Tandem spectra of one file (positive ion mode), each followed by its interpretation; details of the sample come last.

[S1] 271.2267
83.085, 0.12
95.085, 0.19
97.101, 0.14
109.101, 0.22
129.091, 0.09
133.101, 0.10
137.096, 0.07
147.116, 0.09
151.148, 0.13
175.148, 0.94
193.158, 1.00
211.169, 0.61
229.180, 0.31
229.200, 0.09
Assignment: Ion formula C16H31O3+; adduct and structure open. (p = 1.00). Retention time: 231 s.
Peak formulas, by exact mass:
- 83.085: C6H11+ (loss of C10H20O3)
- 95.085: C7H11+ (loss of C9H20O3)
- 97.101: C7H13+ (loss of C9H18O3)
- 109.101: C8H13+ (loss of C8H18O3)
- 129.091: C7H13O2+ (loss of C9H18O)
- 133.101: C10H13+ (loss of C6H18O3)
- 137.096: C9H13O+ (loss of C7H18O2)
- 147.116: C11H15+ (loss of C5H16O3)
- 151.148: C11H19+ (loss of C5H12O3)
- 175.148: C13H19+ (loss of C3H12O3)
- 193.158: C13H21O+ (loss of C3H10O2)
- 211.169: C13H23O2+ (loss of C3H8O)
- 229.180: C13H25O3+ (loss of C3H6)

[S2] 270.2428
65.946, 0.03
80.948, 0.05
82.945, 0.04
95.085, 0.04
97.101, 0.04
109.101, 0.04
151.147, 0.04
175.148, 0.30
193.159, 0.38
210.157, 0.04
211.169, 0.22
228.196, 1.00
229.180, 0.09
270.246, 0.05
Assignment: Ion formula C16H32NO2+; adduct and structure open. (p = 0.99). Retention time: 234 s.
Peak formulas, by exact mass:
- 151.147: C11H19+ (loss of C5H13NO2)
- 175.148: C13H19+ (loss of C3H13NO2)
- 193.159: C13H21O+ (loss of C3H11NO)
- 211.169: C13H23O2+ (loss of C3H9N)
- 228.196: C13H26NO2+ (loss of C3H6)

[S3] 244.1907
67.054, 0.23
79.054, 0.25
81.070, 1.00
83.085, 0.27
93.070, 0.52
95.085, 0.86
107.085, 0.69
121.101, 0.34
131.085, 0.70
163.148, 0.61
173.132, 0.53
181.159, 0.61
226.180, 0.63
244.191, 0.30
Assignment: Ion formula C13H26NO3+; adduct and structure open. (p = 1.00). Retention time: 233 s.
Peak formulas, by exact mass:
- 67.054: C5H7+ (loss of C8H19NO3)
- 79.054: C6H7+ (loss of C7H19NO3)
- 81.070: C6H9+ (loss of C7H17NO3)
- 83.085: C6H11+ (loss of C7H15NO3)
- 93.070: C7H9+ (loss of C6H17NO3)
- 95.085: C7H11+ (loss of C6H15NO3)
- 107.085: C8H11+ (loss of C5H15NO3)
- 121.101: C9H13+ (loss of C4H13NO3)
- 131.085: C10H11+ (loss of C3H15NO3)
- 163.148: C12H19+ (loss of CH7NO3)
- 173.132: C13H17+ (loss of H9NO3)
- 181.159: C12H21O+ (loss of CH5NO2)
- 226.180: C13H24NO2+ (loss of H2O)
- 244.191: C13H26NO3+ precursor

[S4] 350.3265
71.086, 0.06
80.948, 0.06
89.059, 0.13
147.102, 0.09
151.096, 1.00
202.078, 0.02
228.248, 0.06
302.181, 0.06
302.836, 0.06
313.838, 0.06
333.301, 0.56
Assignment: Likely formula C19H40O4 ([M+NH4]+, ion C19H44NO4+). Likely class: Organooxygen compounds. (p = 0.96). Retention time: 207 s.
Chance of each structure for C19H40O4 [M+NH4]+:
- 2-[2-(2-tridecoxyethoxy)ethoxy]ethanol, CCCCCCCCCCCCCOCCOCCOCCO (0.50)
- something else (0.50)
Peak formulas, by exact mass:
- 71.086: C5H11+
- 147.102: C7H15O3+
- 151.096: C6H15O4+ (loss of C13H29N)

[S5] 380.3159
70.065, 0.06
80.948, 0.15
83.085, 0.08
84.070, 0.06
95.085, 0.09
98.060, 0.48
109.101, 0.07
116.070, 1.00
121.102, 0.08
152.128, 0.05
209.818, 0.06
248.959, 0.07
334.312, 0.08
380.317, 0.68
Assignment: Ion formula C23H42NO3+; adduct and structure open. (p = 0.99). Retention time: 211 s.
Peak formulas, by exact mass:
- 70.065: C4H8N+
- 83.085: C6H11+
- 95.085: C7H11+
- 98.060: C5H8NO+
- 109.101: C8H13+
- 116.070: C5H10NO2+
- 121.102: C9H13+
- 380.317: C23H42NO3+ precursor

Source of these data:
MS platform: Orbitrap ID-X
Study design: Lipidomics of the yeast Komagataella phaffii by reverse-phase LC-MS/MS and MSn on an Orbitrap ID-X. The data set serves lipid annotation using MS3 fragmentation; no experimental groups are compared.
Sample metadata: run type: pooled QC; method: reverse phase, positive mode, MS/MS without DDA, Orbitrap ID-X
Dataset: Komagataella phaffii lipids RP IDX
